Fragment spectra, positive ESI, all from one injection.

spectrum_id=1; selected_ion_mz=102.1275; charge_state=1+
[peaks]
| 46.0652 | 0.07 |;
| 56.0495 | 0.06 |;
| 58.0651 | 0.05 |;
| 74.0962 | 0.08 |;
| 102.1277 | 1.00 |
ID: C6H16N+; most likely C6H15N as [M+H]+. No structure assigned. Class: Organonitrogen compounds. Observed at 2.8 min. Energy setting: 50.
Ranked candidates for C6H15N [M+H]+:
Triethylamine, CCN(CC)CC, p=41%
hexylamine, CCCCCCN, p=15%
methanidyl(pentan-2-yl)azanium, [CH2-][NH2+]C(C)CCC, p=5%
something else, p=39%
Peak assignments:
102.1277: precursor
74.0962: C4H12N+
58.0651: C3H8N+
46.0652: C2H8N+

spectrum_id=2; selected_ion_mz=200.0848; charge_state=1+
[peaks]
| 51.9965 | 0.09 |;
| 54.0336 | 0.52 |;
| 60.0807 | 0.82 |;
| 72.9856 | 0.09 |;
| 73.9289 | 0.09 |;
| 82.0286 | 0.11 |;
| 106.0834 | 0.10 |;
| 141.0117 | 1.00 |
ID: Best ion formula, uncertain: C8H14N3OS+. Observed at 2.9 min. Energy setting: 50.
Peak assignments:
141.0117: C5H5N2OS+
82.0286: C4H4NO+
60.0807: C3H10N+
54.0336: C3H4N+

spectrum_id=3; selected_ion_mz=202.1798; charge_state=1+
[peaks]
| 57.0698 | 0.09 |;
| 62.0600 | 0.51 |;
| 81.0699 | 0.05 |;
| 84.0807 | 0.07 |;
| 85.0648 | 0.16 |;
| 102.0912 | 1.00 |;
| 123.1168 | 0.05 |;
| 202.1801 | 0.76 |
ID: [M+H]+, C11H23NO2, C1C(O)CC(C)(C)N(CCO)C1(C)C, 4-Hydroxy-1-(2-hydroxyethyl)-2,2,6,6-tetramethylpiperidine [level 2]. Observed at 3.0 min. Energy setting: 50.
Peak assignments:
202.1801: precursor
123.1168: C9H15+
102.0912: C5H12NO+
85.0648: C5H9O+
84.0807: C5H10N+ tetrahydropyridinium (piperidine type)
81.0699: C6H9+
62.0600: C2H8NO+
57.0698: C4H9+

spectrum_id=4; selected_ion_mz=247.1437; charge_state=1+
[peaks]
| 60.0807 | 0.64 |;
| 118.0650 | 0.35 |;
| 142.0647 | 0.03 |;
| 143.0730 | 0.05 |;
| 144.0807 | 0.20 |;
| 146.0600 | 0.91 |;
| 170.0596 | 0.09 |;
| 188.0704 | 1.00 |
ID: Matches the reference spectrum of Hypaphorine. Formula C14H18N2O2, ion [M+H]+, structure [nH]1cc(CC(C(=O)[O-])[N+](C)(C)C)c2ccccc12. (Organic acids and derivatives / Carboxylic acids and derivatives). Observed at 3.1 min. Energy setting: 50.
Peak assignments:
188.0704: C11H10NO2+
170.0596: C11H8NO+
146.0600: C9H8NO+
144.0807: C10H10N+
142.0647: C10H8N+
118.0650: C8H8N+
60.0807: C3H10N+ protonated trimethylamine

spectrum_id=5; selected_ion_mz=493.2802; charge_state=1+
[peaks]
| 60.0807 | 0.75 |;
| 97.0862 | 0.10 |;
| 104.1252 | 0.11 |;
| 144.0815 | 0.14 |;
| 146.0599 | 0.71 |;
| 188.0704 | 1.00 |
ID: The ion is C28H37N4O4+. Observed at 3.1 min. Energy setting: 50.
Ranked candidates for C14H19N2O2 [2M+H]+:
Hypaphorine, C[N+](C)(C)C(Cc1c[nH]c2ccccc12)C(=O)O, p=30%
something else, p=70%
Peak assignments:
188.0704: C11H10NO2+
146.0599: C9H8NO+
144.0815: C10H10N+
60.0807: C3H10N+

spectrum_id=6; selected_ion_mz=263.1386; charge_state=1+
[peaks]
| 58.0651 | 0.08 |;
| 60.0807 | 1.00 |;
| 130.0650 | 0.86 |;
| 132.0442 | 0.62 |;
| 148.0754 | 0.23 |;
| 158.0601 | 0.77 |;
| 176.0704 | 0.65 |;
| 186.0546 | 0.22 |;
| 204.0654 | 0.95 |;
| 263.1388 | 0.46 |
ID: The ion is C14H19N2O3+. Observed at 3.1 min. Energy setting: 50.
Peak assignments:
263.1388: precursor
204.0654: C11H10NO3+
186.0546: C11H8NO2+
176.0704: C10H10NO2+
158.0601: C10H8NO+
148.0754: C9H10NO+
132.0442: C8H6NO+
130.0650: C9H8N+
60.0807: C3H10N+
58.0651: C3H8N+

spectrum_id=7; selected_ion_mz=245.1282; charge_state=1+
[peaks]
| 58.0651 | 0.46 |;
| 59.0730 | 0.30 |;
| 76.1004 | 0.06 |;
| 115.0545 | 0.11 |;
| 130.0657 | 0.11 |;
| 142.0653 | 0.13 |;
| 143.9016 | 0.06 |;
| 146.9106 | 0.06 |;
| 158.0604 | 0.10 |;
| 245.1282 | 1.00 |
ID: The ion is C14H17N2O2+. Observed at 3.1 min. Energy setting: 50.
Peak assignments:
245.1282: precursor
158.0604: C10H8NO+
142.0653: C10H8N+
130.0657: C9H8N+
115.0545: C9H7+
58.0651: C3H8N+

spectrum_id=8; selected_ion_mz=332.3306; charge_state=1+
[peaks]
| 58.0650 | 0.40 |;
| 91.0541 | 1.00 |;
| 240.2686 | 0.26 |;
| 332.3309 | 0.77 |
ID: The ion is C23H42N+. Class: Benzene and substituted derivatives. Observed at 3.2 min. Energy setting: 50.
Peak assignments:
332.3309: precursor
240.2686: C16H34N+
91.0541: C7H7+
58.0650: C3H8N+

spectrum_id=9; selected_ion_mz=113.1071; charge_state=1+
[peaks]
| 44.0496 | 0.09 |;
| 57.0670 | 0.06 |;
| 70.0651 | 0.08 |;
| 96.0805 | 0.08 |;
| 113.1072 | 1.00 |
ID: C6H13N2+; most likely C6H12N2 as [M+H]+. No structure assigned. Observed at 3.3 min. Energy setting: 50.
Peak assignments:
113.1072: precursor
96.0805: C6H10N+
70.0651: C4H8N+
44.0496: C2H6N+

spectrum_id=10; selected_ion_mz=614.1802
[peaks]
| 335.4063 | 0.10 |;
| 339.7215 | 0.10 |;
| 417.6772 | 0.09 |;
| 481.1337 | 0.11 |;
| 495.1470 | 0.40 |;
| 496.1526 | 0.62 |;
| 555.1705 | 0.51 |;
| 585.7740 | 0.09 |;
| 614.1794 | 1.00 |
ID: Unknown. Observed at 3.4 min. Energy setting: 50.

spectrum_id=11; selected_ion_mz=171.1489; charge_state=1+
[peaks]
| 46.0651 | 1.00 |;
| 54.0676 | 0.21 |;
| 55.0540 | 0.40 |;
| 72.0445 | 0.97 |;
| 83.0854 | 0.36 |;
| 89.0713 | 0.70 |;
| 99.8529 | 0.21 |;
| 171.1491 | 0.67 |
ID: C9H18N2O, seen as [M+H]+; assigned to 3-Cyclohexyl-1,1-dimethylurea, CN(C)C(=O)NC1CCCCC1. Class: Organic carbonic acids and derivatives. Observed at 3.4 min. Energy setting: 50.
Ranked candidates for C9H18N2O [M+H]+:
3-Cyclohexyl-1,1-dimethylurea, CN(C)C(=O)NC1CCCCC1, p=92%
something else, p=8%
Peak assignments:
171.1491: precursor
89.0713: C3H9N2O+
83.0854: C6H11+
72.0445: C3H6NO+
55.0540: C4H7+
46.0651: C2H8N+

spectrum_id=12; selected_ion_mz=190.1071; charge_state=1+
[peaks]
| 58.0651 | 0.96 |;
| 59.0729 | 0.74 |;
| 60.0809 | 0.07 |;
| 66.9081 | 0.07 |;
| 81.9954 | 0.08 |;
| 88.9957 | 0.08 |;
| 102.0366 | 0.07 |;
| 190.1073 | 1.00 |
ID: The ion is C8H16NO4+. Observed at 3.5 min. Energy setting: 50.
Peak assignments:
190.1073: precursor
60.0809: C3H10N+
58.0651: C3H8N+

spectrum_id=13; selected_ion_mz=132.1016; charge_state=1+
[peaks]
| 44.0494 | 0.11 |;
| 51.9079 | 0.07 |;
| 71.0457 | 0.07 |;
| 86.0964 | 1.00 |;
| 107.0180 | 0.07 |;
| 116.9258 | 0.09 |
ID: C6H14NO2+; most likely C6H13NO2 as [M+H]+. No structure assigned. Class: Carboxylic acids and derivatives. Observed at 3.5 min. Energy setting: 50.
Ranked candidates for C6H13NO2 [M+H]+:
Leucine, CC(C)CC(N)C(=O)O, p=21%
something else, p=79%
Peak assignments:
86.0964: C5H12N+
44.0494: C2H6N+

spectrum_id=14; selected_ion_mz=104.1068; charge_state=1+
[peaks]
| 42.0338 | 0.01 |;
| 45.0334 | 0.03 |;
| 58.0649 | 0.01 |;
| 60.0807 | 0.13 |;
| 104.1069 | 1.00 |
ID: The ion is C5H14NO+. Class: Organonitrogen compounds. Observed at 3.7 min. Energy setting: 50.
Peak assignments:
104.1069: precursor
60.0807: C3H10N+
58.0649: C3H8N+
45.0334: C2H5O+
42.0338: C2H4N+

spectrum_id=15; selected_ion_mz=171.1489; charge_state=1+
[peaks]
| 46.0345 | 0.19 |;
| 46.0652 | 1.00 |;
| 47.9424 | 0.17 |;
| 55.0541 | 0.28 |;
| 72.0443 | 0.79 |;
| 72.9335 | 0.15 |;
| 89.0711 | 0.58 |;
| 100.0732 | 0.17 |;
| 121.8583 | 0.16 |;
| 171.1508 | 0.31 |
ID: C9H19N2O+; most likely C9H18N2O as [M+H]+. No structure assigned. Class: Organic carbonic acids and derivatives. Observed at 4.0 min. Energy setting: 50.
Ranked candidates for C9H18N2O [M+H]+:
3-Cyclohexyl-1,1-dimethylurea, CN(C)C(=O)NC1CCCCC1, p=19%
something else, p=81%
Peak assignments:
171.1508: precursor
89.0711: C3H9N2O+
72.0443: C3H6NO+
55.0541: C4H7+
46.0652: C2H8N+

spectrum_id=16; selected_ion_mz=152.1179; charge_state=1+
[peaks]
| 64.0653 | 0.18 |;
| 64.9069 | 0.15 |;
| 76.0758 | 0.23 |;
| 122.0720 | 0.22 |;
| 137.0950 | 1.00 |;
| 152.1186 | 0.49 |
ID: C8H14N3+; most likely C8H13N3 as [M+H]+. No structure assigned. Observed at 4.1 min. Energy setting: 50.
Ranked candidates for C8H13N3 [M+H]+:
5,6-diethylpyrazin-2-amine, CCc1ncc(N)nc1CC, p=15%
4-tert-butylpyrimidin-2-amine, CC(C)(C)c1ccnc(N)n1, p=4%
something else, p=81%
Peak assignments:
152.1186: precursor
137.0950: C7H11N3+•
122.0720: C6H8N3+

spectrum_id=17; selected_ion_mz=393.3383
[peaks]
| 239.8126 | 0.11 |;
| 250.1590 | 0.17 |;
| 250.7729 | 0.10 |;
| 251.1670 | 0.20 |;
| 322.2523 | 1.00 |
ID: Unassigned. Observed at 4.2 min. Energy setting: 50.

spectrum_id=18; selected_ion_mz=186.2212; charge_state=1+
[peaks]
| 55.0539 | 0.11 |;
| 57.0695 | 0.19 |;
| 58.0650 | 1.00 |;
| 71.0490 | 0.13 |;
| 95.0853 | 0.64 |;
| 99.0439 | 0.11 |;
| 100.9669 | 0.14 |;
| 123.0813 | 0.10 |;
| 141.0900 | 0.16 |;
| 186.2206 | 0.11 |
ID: The ion is C12H28N+. Class: Organonitrogen compounds. Observed at 4.2 min. Energy setting: 50.
Peak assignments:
186.2206: precursor
58.0650: C3H8N+
57.0695: C4H9+
55.0539: C4H7+

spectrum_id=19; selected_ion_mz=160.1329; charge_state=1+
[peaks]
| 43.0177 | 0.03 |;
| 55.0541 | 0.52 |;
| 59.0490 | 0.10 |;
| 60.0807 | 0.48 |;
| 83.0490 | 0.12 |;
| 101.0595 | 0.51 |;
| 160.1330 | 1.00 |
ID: The ion is C8H18NO2+. Observed at 4.2 min. Energy setting: 50.
Peak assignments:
160.1330: precursor
101.0595: C5H9O2+
83.0490: C5H7O+
60.0807: C3H10N+
59.0490: C3H7O+
55.0541: C4H7+
43.0177: C2H3O+

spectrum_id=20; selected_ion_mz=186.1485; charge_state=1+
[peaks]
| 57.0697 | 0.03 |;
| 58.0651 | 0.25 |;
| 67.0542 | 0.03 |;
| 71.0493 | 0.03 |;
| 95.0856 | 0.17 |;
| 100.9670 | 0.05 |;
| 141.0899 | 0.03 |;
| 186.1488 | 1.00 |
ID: The ion is C10H20NO2+. Observed at 4.2 min. Energy setting: 50.
Peak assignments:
186.1488: precursor
141.0899: C8H13O2+
95.0856: C7H11+
71.0493: C4H7O+
67.0542: C5H7+
58.0651: C3H8N+
57.0697: C4H9+

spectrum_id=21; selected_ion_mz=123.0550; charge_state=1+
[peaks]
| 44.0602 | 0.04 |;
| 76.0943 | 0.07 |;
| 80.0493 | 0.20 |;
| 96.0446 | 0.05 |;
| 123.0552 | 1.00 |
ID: C6H7N2O+; most likely C6H6N2O as [M+H]+. No structure assigned. Observed at 4.2 min. Energy setting: 50.
Ranked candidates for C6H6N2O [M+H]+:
Nicotinamide, NC(=O)c1cccnc1, p=30%
Isonicotinamide, NC(=O)c1ccncc1, p=30%
something else, p=40%
Peak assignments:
123.0552: precursor
96.0446: C5H6NO+
80.0493: C5H6N+

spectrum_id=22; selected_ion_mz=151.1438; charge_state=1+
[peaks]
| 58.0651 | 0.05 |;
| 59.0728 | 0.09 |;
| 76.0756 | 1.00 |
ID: The ion is C6H19N2O2+. Class: Organonitrogen compounds. Observed at 4.2 min. Energy setting: 50.
Peak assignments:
76.0756: C3H10NO+
58.0651: C3H8N+

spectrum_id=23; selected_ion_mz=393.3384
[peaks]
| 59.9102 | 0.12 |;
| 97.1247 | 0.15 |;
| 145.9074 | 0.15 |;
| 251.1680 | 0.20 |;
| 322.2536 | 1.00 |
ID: No confident match or formula. Observed at 4.3 min. Energy setting: 50.

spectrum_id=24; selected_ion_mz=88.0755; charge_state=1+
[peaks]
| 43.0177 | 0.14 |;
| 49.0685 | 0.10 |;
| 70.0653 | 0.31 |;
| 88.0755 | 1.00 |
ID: The ion is C4H10NO+. May be an in-source fragment. Observed at 4.4 min. Energy setting: 50.
Peak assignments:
88.0755: precursor
70.0653: C4H8N+
43.0177: C2H3O+

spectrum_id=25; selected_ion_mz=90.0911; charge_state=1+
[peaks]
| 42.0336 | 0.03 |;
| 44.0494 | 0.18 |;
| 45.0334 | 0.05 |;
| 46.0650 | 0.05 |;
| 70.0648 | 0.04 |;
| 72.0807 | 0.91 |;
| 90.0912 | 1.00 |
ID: C4H12NO+; most likely C4H11NO as [M+H]+. No structure assigned. Class: Organonitrogen compounds. Observed at 4.6 min. Energy setting: 50.
Ranked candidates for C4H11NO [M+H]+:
Dimethylethanolamine, CN(C)CCO, p=40%
4-Amino-1-butanol, NCCCCO, p=9%
3-aminobutan-2-ol, CC(N)C(C)O, p=4%
something else, p=47%
Peak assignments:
90.0912: precursor
72.0807: C4H10N+
46.0650: C2H8N+
45.0334: C2H5O+
44.0494: C2H6N+

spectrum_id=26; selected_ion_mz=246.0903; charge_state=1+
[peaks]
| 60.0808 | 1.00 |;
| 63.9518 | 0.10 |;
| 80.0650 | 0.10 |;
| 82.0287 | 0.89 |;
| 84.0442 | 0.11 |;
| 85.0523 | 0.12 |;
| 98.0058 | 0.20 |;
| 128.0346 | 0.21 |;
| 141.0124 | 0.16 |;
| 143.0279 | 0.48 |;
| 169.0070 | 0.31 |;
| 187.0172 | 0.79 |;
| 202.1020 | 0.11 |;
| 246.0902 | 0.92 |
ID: The ion is C9H16N3O3S+. Class: Carboxylic acids and derivatives. Observed at 4.7 min. Energy setting: 50.
Ranked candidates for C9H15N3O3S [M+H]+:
C[N+](C)(C)C(CC1NC(=S)NC1=O)C(=O)[O-] (in silico), p=8%
C[N+](C)(C)C(C(=O)[O-])C(O)c1c[nH]c(=S)[nH]1, p=6%
something else, p=86%
Peak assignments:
246.0902: precursor
187.0172: C6H7N2O3S+
169.0070: C6H5N2O2S+
143.0279: C5H7N2OS+
141.0124: C5H5N2OS+
128.0346: C5H6NO3+
98.0058: C4H4NS+
84.0442: C4H6NO+
82.0287: C4H4NO+
60.0808: C3H10N+

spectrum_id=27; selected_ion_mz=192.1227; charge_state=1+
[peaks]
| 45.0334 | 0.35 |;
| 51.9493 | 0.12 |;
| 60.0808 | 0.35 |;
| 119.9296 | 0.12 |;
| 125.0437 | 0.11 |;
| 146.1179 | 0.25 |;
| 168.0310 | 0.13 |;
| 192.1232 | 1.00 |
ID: The ion is C8H18NO4+. Observed at 4.8 min. Energy setting: 50.
Peak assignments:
192.1232: precursor
146.1179: C7H16NO2+
60.0808: C3H10N+
45.0334: C2H5O+

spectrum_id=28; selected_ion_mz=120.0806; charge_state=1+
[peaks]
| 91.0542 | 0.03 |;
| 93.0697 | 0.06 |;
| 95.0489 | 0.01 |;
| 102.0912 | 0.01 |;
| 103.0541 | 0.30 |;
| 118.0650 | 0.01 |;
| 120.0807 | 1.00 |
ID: The ion is C8H10N+. May be an in-source fragment. Observed at 4.9 min. Energy setting: 50.
Peak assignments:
120.0807: precursor
103.0541: C8H7+
93.0697: C7H9+
91.0542: C7H7+

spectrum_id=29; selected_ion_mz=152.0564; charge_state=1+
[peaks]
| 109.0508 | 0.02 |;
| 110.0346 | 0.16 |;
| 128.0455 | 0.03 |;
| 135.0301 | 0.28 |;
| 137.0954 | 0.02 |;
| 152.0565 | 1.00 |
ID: The ion is C5H6N5O+. Class: Imidazopyrimidines. Observed at 4.9 min. Energy setting: 50.
Peak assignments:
152.0565: precursor
135.0301: C5H3N4O+
110.0346: C4H4N3O+
109.0508: C4H5N4+

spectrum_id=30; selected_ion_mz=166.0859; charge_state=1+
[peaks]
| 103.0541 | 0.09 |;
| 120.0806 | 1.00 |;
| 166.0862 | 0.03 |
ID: [M+H]+ of Phenylalanine (C9H11NO2); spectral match. NC(Cc1ccccc1)C(=O)O. Compound class: Carboxylic acids and derivatives. Observed at 4.9 min. Energy setting: 50.
Peak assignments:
166.0862: precursor
120.0806: C8H10N+
103.0541: C8H7+

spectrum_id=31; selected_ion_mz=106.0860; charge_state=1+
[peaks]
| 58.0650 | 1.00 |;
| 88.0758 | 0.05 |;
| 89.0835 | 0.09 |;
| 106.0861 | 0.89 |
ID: The ion is C4H12NO2+. Observed at 4.9 min. Energy setting: 50.
Peak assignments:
106.0861: precursor
88.0758: C4H10NO+
58.0650: C3H8N+

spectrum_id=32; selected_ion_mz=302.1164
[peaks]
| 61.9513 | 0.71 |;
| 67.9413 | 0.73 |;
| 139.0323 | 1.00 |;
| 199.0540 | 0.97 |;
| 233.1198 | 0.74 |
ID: No confident match or formula. Observed at 5.0 min. Energy setting: 50.

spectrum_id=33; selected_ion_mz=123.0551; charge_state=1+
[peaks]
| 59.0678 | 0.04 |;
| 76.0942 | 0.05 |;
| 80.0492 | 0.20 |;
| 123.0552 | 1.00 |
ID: C6H7N2O+; most likely C6H6N2O as [M+H]+. No structure assigned. Observed at 5.0 min. Energy setting: 50.
Ranked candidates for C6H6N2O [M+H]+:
Nicotinamide, NC(=O)c1cccnc1, p=43%
Isonicotinamide, NC(=O)c1ccncc1, p=11%
4H-pyrrolo[1,2-e][1,2,5]oxadiazine, C1=NOc2cccn2C1, p=11%
something else, p=35%
Peak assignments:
123.0552: precursor
80.0492: C5H6N+

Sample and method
Organism or sample type: Homo sapiens (uninfected)
Instrument: Thermo Orbitrap Exploris 240
Health: uninfected
Dose: 41 µM
Material: red blood cells
Time: 8 h
Sample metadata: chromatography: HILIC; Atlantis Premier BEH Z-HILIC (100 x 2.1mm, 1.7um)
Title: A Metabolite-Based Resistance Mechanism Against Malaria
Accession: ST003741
